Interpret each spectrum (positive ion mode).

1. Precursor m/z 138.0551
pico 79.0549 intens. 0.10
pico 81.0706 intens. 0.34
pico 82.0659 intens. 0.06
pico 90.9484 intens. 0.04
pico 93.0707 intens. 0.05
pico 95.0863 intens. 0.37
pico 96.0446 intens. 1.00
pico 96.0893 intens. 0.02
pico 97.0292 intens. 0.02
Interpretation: The ion is C7H8NO2+. Estimated probability 0.99. Retention time: 0.8 min.
Fragment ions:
96.0446 = C5H6NO+ (loss of C2H2O)
82.0659 = C5H8N+ (loss of C2O2)
79.0549 = C6H7+ (loss of CHNO2)

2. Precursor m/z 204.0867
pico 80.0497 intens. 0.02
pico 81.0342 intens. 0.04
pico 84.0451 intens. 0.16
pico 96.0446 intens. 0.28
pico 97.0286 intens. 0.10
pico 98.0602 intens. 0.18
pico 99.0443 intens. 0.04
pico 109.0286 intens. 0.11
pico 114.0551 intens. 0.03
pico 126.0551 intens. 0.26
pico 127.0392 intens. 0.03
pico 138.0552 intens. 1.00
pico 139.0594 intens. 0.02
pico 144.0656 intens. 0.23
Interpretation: [M+H-H2O]+, C8H15NO6, CC(O)=NC1C(O)OC(CO)C(O)C1O, N-acetylglucosamine [level 2] Alternative with the same formula: N-Acetyl-D-Mannosamine (CC(=O)NC(C=O)C(O)C(O)C(O)CO). Belongs to Organooxygen compounds. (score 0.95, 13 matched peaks). Retention time: 0.8 min.
Fragment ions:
144.0656 = C6H10NO3+ (loss of C2H4O2)
138.0552 = C7H8NO2+ (loss of CH6O3)
127.0392 = C6H7O3+ (loss of C2H7NO2)
126.0551 = C6H8NO2+ (loss of C2H6O3)
114.0551 = C5H8NO2+ (loss of C3H6O3)
109.0286 = C6H5O2+ (loss of C2H9NO3)
99.0443 = C5H7O2+
98.0602 = C5H8NO+
97.0286 = C5H5O2+
96.0446 = C5H6NO+
84.0451 = C4H6NO+
81.0342 = C5H5O+
80.0497 = C5H6N+

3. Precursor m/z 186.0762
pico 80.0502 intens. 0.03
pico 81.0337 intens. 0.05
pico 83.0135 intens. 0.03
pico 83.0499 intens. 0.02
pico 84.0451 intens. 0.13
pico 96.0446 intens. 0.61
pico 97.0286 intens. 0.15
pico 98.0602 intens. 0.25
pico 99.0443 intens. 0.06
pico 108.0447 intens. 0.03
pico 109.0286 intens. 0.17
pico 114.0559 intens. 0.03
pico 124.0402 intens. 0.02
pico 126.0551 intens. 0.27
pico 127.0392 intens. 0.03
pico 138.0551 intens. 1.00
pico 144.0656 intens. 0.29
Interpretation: The ion is C8H12NO4+. Likely class: Organooxygen compounds. Estimated probability 1.00. Retention time: 0.8 min.
Fragment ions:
144.0656 = C6H10NO3+ (loss of C2H2O)
138.0551 = C7H8NO2+ (loss of CH4O2)
126.0551 = C6H8NO2+ (loss of C2H4O2)
109.0286 = C6H5O2+ (loss of C2H7NO2)
99.0443 = C5H7O2+ (loss of C3H5NO2)
98.0602 = C5H8NO+ (loss of C3H4O3)
97.0286 = C5H5O2+ (loss of C3H7NO2)
96.0446 = C5H6NO+ (loss of C3H6O3)
84.0451 = C4H6NO+
81.0337 = C5H5O+

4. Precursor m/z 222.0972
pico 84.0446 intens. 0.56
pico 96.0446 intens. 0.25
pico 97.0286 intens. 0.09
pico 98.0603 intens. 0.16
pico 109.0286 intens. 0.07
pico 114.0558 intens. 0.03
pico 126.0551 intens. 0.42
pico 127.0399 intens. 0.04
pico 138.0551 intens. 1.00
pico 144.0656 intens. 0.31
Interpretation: C8H16NO6+; most likely C8H15NO6 as [M+H]+. No structure assigned. Estimated probability 0.99. Retention time: 0.8 min.
Structure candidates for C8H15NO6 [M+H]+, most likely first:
N-acetylglucosamine, CC(=O)NC1C(O)OC(CO)C(O)C1O 0.38
N-Acetyl-D-Mannosamine, CC(=O)NC(C=O)C(O)C(O)C(O)CO 0.11
CC(=O)NC(C(=O)C(O)CO)C(O)CO 0.04
something else 0.47
Fragment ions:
144.0656 = C6H10NO3+ (loss of C2H6O3)
138.0551 = C7H8NO2+ (loss of CH8O4)
126.0551 = C6H8NO2+ (loss of C2H8O4)
109.0286 = C6H5O2+
98.0603 = C5H8NO+
97.0286 = C5H5O2+
96.0446 = C5H6NO+
84.0446 = C4H6NO+

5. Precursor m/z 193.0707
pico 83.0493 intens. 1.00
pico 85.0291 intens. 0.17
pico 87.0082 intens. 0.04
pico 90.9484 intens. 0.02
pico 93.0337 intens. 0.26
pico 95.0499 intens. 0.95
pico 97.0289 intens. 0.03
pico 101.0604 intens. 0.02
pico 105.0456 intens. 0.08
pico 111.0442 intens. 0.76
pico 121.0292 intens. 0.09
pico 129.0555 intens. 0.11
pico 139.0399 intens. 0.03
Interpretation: Level 2: Quinic acid | C7H12O6 | [M+H]+ | O=C(O)C1(O)CC(O)C(O)C(O)C1. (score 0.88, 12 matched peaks). Retention time: 0.8 min.
Fragment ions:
139.0399 = C7H7O3+ (loss of 3 H2O)
129.0555 = C6H9O3+ (loss of CH2O2 + H2O)
121.0292 = C7H5O2+ (loss of H8O4)
111.0442 = C6H7O2+ (loss of CH6O4)
101.0604 = C5H9O2+ (loss of C2H4O4)
97.0289 = C5H5O2+ (loss of C2H8O4)
95.0499 = C6H7O+ (loss of CH6O5)
93.0337 = C6H5O+
87.0082 = C3H3O3+
85.0291 = C4H5O2+
83.0493 = C5H7O+

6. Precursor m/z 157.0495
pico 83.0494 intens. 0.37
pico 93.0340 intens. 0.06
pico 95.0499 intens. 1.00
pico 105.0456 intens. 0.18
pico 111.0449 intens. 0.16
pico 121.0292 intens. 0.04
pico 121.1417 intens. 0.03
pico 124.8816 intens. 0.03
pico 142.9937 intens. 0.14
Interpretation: The ion is C7H9O4+. Possibly formed in the source. Estimated probability 1.00. Retention time: 0.9 min.
Fragment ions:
121.0292 = C7H5O2+ (loss of 2 H2O)
111.0449 = C6H7O2+ (loss of CH2O2)
95.0499 = C6H7O+ (loss of CH2O3)
93.0340 = C6H5O+ (loss of CH2O2 + H2O)
83.0494 = C5H7O+ (loss of C2H2O3)

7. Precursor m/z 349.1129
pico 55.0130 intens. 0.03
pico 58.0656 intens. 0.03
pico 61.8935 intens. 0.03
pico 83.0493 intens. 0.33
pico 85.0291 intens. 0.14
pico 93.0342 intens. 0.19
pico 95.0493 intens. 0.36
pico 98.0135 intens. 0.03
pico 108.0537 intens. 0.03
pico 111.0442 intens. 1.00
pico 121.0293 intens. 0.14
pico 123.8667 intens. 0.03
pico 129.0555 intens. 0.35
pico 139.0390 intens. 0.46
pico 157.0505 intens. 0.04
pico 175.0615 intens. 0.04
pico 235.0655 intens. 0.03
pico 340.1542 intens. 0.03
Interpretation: The ion is C14H21O10+. Likely class: Organooxygen compounds. Estimated probability 0.99. Retention time: 0.9 min.
Structure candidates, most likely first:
O=C(OC1CC(O)(C(=O)O)CC(O)C1O)C1=CC(O)C(O)C(O)C1 as [M+H]+ (in silico) 0.13
O=C(OC(=O)C1(O)CC(O)C(O)C(O)C1)C1(O)CC(O)C(O)C(O)C1 as [M+H-H2O]+ 0.03
something else 0.84
Fragment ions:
157.0505 = C7H9O4+
139.0390 = C7H7O3+
129.0555 = C6H9O3+
121.0293 = C7H5O2+
111.0442 = C6H7O2+
95.0493 = C6H7O+
93.0342 = C6H5O+
85.0291 = C4H5O2+
83.0493 = C5H7O+

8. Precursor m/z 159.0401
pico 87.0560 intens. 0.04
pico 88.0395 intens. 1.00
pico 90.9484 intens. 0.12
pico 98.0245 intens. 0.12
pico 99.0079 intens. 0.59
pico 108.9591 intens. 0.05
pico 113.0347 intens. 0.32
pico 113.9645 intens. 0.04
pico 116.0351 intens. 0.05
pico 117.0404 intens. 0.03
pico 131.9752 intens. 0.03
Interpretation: The ion is C5H7N2O4+. Estimated probability 1.00. Retention time: 1.0 min.
Fragment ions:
116.0351 = C4H6NO3+ (loss of HNCO)
113.0347 = C4H5N2O2+ (loss of CH2O2)
99.0079 = C4H3O3+ (loss of CH4N2O)
98.0245 = C4H4NO2+ (loss of CH3NO2)
88.0395 = C3H6NO2+ (loss of C2HNO2)
87.0560 = C3H7N2O+ (loss of C2O3)

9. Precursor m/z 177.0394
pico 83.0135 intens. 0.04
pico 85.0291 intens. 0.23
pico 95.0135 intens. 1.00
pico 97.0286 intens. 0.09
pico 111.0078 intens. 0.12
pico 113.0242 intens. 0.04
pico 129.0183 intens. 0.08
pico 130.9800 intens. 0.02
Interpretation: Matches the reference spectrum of Ascorbic acid. Formula C6H8O6, ion [M+H]+, structure O=C1OC(C(O)CO)C(O)=C1O. The spectrum does not separate it from OCC(O)c1oc(O)c(O)c1O. (Organoheterocyclic compounds > Dihydrofurans). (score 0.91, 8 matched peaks). Retention time: 1.0 min.
Fragment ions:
129.0183 = C5H5O4+ (loss of CH4O2)
113.0242 = C5H5O3+ (loss of CH2O2 + H2O)
111.0078 = C5H3O3+ (loss of CH6O3)
97.0286 = C5H5O2+ (loss of CH4O4)
95.0135 = C5H3O2+ (loss of CH6O4)
85.0291 = C4H5O2+ (loss of C2H4O4)
83.0135 = C4H3O2+ (loss of C2H6O4)

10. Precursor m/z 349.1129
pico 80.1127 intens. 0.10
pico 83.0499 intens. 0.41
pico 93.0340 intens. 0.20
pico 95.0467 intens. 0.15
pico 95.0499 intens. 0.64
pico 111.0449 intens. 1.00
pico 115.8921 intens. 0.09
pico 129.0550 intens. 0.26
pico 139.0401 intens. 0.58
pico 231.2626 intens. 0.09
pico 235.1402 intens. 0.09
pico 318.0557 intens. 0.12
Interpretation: The ion is C14H21O10+. Estimated probability 0.99. Retention time: 1.6 min.
Structure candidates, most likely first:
O=C(OC1CC(O)(C(=O)O)CC(O)C1O)C1=CC(O)C(O)C(O)C1 as [M+H]+ (in silico) 0.13
O=C(OC(=O)C1(O)CC(O)C(O)C(O)C1)C1(O)CC(O)C(O)C(O)C1 as [M+H-H2O]+ 0.03
something else 0.84
Fragment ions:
139.0401 = C7H7O3+
129.0550 = C6H9O3+
111.0449 = C6H7O2+
95.0499 = C6H7O+
93.0340 = C6H5O+
83.0499 = C5H7O+

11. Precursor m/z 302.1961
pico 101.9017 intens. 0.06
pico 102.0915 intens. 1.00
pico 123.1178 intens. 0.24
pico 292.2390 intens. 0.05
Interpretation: The ion is C15H28NO5+. Estimated probability 0.98. Retention time: 4.9 min.
Structure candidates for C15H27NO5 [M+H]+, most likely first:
CC1(C)CC(OC(=O)CCC(=O)O)CC(C)(C)N1CCO 0.08
CCON1C(C)(C)CC(OC(=O)CCC(=O)O)CC1(C)C 0.05
something else 0.87
Fragment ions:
123.1178 = C9H15+
102.0915 = C5H12NO+

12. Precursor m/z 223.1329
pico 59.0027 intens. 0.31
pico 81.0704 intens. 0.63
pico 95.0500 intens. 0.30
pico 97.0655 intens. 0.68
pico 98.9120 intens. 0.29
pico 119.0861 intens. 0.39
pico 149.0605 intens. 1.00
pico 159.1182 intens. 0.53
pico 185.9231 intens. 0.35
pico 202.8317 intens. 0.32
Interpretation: The ion is C13H19O3+. Estimated probability 0.94. Retention time: 9.4 min.
Structure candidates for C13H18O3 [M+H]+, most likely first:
CC(C)=CC(=O)CC1C(=O)OC2CCCC21 0.05
CC1=CC(=O)C2OC3(CCCCC3)OC2C1 0.03
CC(C)(O)CCc1ccc2c(c1O)COC2 (in silico) 0.03
something else 0.89
Fragment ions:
159.1182 = C12H15+ (loss of CH2O2 + H2O)
149.0605 = C9H9O2+ (loss of C4H10O)
119.0861 = C9H11+
97.0655 = C6H9O+
95.0500 = C6H7O+
81.0704 = C6H9+

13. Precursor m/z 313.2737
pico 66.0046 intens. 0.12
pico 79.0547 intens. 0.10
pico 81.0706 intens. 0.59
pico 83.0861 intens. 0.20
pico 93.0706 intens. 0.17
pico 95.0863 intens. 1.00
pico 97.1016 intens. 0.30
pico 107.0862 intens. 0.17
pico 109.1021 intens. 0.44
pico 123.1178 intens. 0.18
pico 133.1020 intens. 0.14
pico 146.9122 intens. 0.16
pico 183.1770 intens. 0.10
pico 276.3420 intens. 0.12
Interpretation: The ion is C19H37O3+. Likely class: Fatty Acyls. Estimated probability 1.00. Retention time: 10.9 min.
Fragment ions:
133.1020 = C10H13+
123.1178 = C9H15+
109.1021 = C8H13+
107.0862 = C8H11+
97.1016 = C7H13+
95.0863 = C7H11+
93.0706 = C7H9+
83.0861 = C6H11+
81.0706 = C6H9+
79.0547 = C6H7+

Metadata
MS platform: Thermo Fusion
Material: metabolite standards
Run type: standard
Data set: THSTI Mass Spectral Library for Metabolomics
